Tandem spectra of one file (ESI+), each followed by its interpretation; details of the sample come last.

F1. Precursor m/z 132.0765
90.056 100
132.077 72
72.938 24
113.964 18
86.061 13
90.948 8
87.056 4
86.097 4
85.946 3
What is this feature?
Ion C4H10N3O2+, likely [M+H]+ of C4H9N3O2; structure open. Elutes at 1 s.
Possible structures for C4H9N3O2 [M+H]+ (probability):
- Creatine, CN(CC(=O)O)C(=N)N: 24%
- 2-carbamimidamidopropanoic acid, CC(NC(=N)N)C(=O)O: 4%
- none of these: 72%
Peak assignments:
- 90.056 = C3H8NO2+ (CH2N2 lost)
- 132.077 = C4H10N3O2+ precursor

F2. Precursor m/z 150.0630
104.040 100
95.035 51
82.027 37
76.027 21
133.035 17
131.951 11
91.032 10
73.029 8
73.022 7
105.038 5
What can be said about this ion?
Unassigned. Elutes at 11 s.

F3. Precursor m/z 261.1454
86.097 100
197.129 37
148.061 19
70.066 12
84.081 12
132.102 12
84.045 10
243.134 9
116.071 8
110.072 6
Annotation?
[M+H]+ of C11H20N2O5. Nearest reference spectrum Leu-Glu, CC(C)CC(N)C(=O)NC(CCC(=O)O)C(=O)O; the fit is partial, so an isomer is as likely. Compound class: Organic acids and derivatives / Carboxylic acids and derivatives. Elutes at 396 s.
Peak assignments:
- 70.066 = C4H8N+
- 84.045 = C4H6NO+
- 84.081 = C5H10N+
- 86.097 = C5H12N+
- 116.071 = C5H10NO2+
- 148.061 = C5H10NO4+
- 243.134 = C11H19N2O4+ (H2O lost)

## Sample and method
Species: Mus musculus
MS platform: Q-Exactive
Study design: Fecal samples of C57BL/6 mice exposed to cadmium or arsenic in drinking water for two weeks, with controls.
Sample: material: feces; time: 2 weeks exposure; medium: drinking water; method: nanoLC Q-Exactive positive DDA; strain: C57BL/6
Title: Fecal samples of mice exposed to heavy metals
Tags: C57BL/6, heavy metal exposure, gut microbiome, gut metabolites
